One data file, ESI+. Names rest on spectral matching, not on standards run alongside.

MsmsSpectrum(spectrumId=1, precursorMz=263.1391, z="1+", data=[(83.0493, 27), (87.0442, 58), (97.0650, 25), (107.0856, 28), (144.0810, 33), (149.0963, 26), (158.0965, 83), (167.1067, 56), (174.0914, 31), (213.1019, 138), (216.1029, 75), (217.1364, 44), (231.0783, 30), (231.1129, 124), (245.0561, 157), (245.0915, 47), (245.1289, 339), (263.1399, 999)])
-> Ion formula C14H19N2O3+; adduct and structure open. Estimated probability 0.99. Retention 183 s.
Fragment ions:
- 83.0493 C5H7O+
- 87.0442 C4H7O2+
- 97.0650 C6H9O+
- 107.0856 C8H11+
- 144.0810 C10H10N+
- 149.0963 C10H13O+
- 158.0965 C11H12N+
- 167.1067 C10H15O2+ loss of C4H4N2O
- 174.0914 C11H12NO+ loss of C3H7NO2
- 213.1019 C13H13N2O+ loss of CH6O2
- 216.1029 C13H14NO2+ loss of CH5NO
- 231.1129 C13H15N2O2+ loss of CH4O
- 245.1289 C14H17N2O2+ loss of H2O
- 263.1399 C14H19N2O3+ (precursor)

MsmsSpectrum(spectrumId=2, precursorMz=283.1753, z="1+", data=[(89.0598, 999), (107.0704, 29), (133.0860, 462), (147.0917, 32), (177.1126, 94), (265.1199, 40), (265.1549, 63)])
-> Level 2: Hexaethylene glycol | C12H26O7 | [M+H]+ | OCCOCCOCCOCCOCCOCCO A positional isomer or stereoisomer could give the same spectrum. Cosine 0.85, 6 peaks. Retention 182 s.
Fragment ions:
- 89.0598 C4H9O2+ (*CCOCCO)
- 133.0860 C6H13O3+ (*CCOCCOCCO)
- 177.1126 C8H17O4+ (*CCOCCOCCOCCO)

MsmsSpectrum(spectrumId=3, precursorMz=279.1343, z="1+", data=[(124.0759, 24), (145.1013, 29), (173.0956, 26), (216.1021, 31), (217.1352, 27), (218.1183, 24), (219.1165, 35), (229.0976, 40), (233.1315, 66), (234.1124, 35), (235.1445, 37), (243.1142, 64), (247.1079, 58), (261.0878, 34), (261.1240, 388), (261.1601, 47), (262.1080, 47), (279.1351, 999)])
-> Ion formula C14H19N2O4+; adduct and structure open. Estimated probability 0.95. Retention 187 s.
Fragment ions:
- 124.0759 C7H10NO+
- 145.1013 C11H13+
- 173.0956 C12H13O+
- 216.1021 C13H14NO2+ loss of CH5NO2
- 218.1183 C13H16NO2+ loss of CH3NO2
- 229.0976 C13H13N2O2+ loss of CH6O2
- 234.1124 C13H16NO3+ loss of CH3NO
- 235.1445 C13H19N2O2+ loss of CO2
- 247.1079 C13H15N2O3+ loss of CH4O
- 261.1240 C14H17N2O3+ loss of H2O
- 262.1080 C14H16NO4+ loss of NH3
- 279.1351 C14H19N2O4+ (precursor)

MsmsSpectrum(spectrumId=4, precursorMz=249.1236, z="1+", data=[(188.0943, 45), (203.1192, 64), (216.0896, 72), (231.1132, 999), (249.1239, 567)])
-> Ion C13H17N2O3+, likely [M+H]+ of C13H16N2O3; structure open. Estimated probability 0.95. Retention 181 s.
Fragment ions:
- 231.1132 C13H15N2O2+ loss of H2O
- 249.1239 C13H17N2O3+ (precursor)

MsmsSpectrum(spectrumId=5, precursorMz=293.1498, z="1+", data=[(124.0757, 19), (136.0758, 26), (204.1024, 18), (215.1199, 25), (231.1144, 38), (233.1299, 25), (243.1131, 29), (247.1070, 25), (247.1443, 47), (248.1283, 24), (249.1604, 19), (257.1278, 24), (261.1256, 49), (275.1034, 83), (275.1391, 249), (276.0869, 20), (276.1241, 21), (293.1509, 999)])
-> Ion formula C15H21N2O4+; adduct and structure open. Estimated probability 1.00. Retention 187 s.
Fragment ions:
- 124.0757 C7H10NO+
- 136.0758 C8H10NO+
- 204.1024 C12H14NO2+ loss of C3H7NO2
- 243.1131 C14H15N2O2+ loss of CH6O2
- 247.1070 C13H15N2O3+ loss of C2H6O
- 247.1443 C14H19N2O2+ loss of CH2O2
- 248.1283 C14H18NO3+ loss of CH3NO
- 249.1604 C14H21N2O2+ loss of CO2
- 257.1278 C15H17N2O2+ loss of 2 H2O
- 275.1391 C15H19N2O3+ loss of H2O
- 276.1241 C15H18NO4+ loss of NH3
- 293.1509 C15H21N2O4+ (precursor)

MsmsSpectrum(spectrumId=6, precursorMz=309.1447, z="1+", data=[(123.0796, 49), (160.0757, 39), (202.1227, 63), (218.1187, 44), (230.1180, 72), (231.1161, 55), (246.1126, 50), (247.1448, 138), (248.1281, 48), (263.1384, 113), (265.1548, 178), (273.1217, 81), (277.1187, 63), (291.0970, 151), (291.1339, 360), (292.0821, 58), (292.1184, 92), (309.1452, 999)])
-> Ion formula C15H21N2O5+; adduct and structure open. Estimated probability 1.00. Retention 187 s.
Fragment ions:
- 123.0796 C8H11O+
- 160.0757 C10H10NO+
- 202.1227 C13H16NO+
- 218.1187 C13H16NO2+ loss of C2H5NO3
- 230.1180 C14H16NO2+ loss of CH5NO3
- 246.1126 C14H16NO3+ loss of CH5NO2
- 247.1448 C14H19N2O2+ loss of CH2O3
- 248.1281 C14H18NO3+ loss of CH3NO2
- 263.1384 C14H19N2O3+ loss of CH2O2
- 265.1548 C14H21N2O3+ loss of CO2
- 277.1187 C14H17N2O4+ loss of CH4O
- 291.1339 C15H19N2O4+ loss of H2O
- 292.1184 C15H18NO5+ loss of NH3
- 309.1452 C15H21N2O5+ (precursor)

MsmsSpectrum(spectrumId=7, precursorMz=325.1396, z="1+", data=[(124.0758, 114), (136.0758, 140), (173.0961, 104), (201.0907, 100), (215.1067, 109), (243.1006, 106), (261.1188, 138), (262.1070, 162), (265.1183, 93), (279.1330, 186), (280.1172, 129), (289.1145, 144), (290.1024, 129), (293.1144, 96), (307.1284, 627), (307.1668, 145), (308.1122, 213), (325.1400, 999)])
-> Ion formula C15H21N2O6+; adduct and structure open. Estimated probability 0.99. Retention 181 s.
Fragment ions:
- 124.0758 C7H10NO+
- 136.0758 C8H10NO+
- 173.0961 C12H13O+
- 201.0907 C13H13O2+
- 215.1067 C14H15O2+
- 262.1070 C14H16NO4+ loss of CH5NO2
- 265.1183 C13H17N2O4+ loss of C2H4O2
- 290.1024 C15H16NO5+ loss of H2O + NH3
- 293.1144 C14H17N2O5+ loss of CH4O
- 307.1284 C15H19N2O5+ loss of H2O
- 308.1122 C15H18NO6+ loss of NH3
- 325.1400 C15H21N2O6+ (precursor)

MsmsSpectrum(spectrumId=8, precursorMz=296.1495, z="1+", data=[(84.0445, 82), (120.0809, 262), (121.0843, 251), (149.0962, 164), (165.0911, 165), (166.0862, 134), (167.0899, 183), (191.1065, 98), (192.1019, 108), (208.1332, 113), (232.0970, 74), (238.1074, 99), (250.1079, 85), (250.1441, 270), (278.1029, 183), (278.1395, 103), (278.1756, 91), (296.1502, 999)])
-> Ion C15H22NO5+, likely [M+H]+ of C15H21NO5; structure open. Estimated probability 0.94. Retention 185 s.
Fragment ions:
- 84.0445 C4H6NO+
- 120.0809 C8H10N+
- 149.0962 C10H13O+
- 165.0911 C10H13O2+
- 166.0862 C9H12NO2+
- 191.1065 C12H15O2+
- 192.1019 C11H14NO2+
- 208.1332 C12H18NO2+ loss of C3H4O3
- 232.0970 C13H14NO3+ loss of C2H8O2
- 238.1074 C12H16NO4+ loss of C3H6O
- 250.1079 C13H16NO4+ loss of C2H6O
- 250.1441 C14H20NO3+ loss of CH2O2
- 278.1395 C15H20NO4+ loss of H2O
- 296.1502 C15H22NO5+ (precursor)

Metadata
Source given for the study: environmental samples
MS platform: Q Exactive
Material: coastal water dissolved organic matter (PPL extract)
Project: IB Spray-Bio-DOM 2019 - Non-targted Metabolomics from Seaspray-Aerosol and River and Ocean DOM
